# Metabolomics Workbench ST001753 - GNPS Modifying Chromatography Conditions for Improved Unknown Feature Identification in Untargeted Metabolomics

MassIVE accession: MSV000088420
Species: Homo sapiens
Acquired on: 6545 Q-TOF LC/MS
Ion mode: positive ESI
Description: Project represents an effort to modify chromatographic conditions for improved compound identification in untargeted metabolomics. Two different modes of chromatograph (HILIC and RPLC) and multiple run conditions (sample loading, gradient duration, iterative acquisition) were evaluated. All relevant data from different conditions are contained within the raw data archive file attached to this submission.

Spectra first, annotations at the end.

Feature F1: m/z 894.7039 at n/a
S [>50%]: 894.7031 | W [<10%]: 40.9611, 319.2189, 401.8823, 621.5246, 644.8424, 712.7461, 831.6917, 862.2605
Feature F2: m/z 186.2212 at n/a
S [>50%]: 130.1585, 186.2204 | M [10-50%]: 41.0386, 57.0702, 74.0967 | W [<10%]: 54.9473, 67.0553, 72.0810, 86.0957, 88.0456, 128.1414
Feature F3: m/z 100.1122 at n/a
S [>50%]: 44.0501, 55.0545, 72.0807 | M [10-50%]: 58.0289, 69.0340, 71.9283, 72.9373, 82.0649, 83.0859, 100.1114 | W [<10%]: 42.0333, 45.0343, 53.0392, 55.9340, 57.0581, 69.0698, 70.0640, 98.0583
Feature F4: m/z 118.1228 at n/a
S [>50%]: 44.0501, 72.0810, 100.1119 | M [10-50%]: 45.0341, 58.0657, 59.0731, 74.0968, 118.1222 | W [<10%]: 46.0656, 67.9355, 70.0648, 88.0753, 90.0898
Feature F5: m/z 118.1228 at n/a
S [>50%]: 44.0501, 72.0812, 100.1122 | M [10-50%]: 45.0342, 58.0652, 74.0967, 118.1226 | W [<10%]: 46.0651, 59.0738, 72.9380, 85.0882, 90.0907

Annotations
F1 (894.7039): No annotation.
F2 (186.2212): Composition C12H28N+; not identified further. Likely class: Organonitrogen compounds.
Peak assignments: 41.0386: C3H5+; 57.0702: C4H9+; 74.0967: C4H12N+; 130.1585: C8H20N+ loss of C4H8; 186.2204: C12H28N+ precursor
F3 (100.1122): Ion C6H14N+, likely [M+H]+ of C6H13N; structure open.
Peak assignments: 42.0333: C2H4N+ loss of C4H10; 44.0501: C2H6N+ loss of C4H8; 53.0392: C4H5+ loss of C2H9N; 55.0545: C4H7+ loss of C2H7N; 69.0698: C5H9+ loss of CH5N; 70.0640: C4H8N+ loss of C2H6; 72.0807: C4H10N+ loss of C2H4; 83.0859: C6H11+ loss of NH3; 100.1114: C6H14N+ precursor
Chance of each structure for C6H13N [M+H]+: CC1CCCCN1 (0.13); Cyclohexylamine, NC1CCCCC1 (0.06); 2,5-dimethylpyrrolidine, CC1CCC(C)N1 (0.03); none of these (0.78)
F4 (118.1228): Putatively N,N-Diethylethanolamine (C6H15NO, [M+H]+): CCN(CC)CCO. Compound class: Organonitrogen compounds.
Peak assignments: 44.0501: C2H6N+ loss of C4H10O; 45.0341: C2H5O+ loss of C4H11N; 46.0656: C2H8N+ loss of C4H8O; 58.0657: C3H8N+ loss of C3H8O; 70.0648: C4H8N+ loss of C2H8O; 72.0810: C4H10N+ loss of C2H6O; 74.0968: C4H12N+ loss of C2H4O; 100.1119: C6H14N+ loss of H2O; 118.1222: C6H16NO+ precursor
F5 (118.1228): Level 2: N,N-Diethylethanolamine | C6H15NO | [M+H]+ | CCN(CC)CCO. Compound class: Organic nitrogen compounds > Organonitrogen compounds.
Peak assignments: 44.0501: C2H6N+ loss of C4H10O; 45.0342: C2H5O+ loss of C4H11N; 46.0651: C2H8N+ loss of C4H8O; 58.0652: C3H8N+ loss of C3H8O; 72.0812: C4H10N+ loss of C2H6O; 74.0967: C4H12N+ loss of C2H4O; 100.1122: C6H14N+ loss of H2O; 118.1226: C6H16NO+ precursor
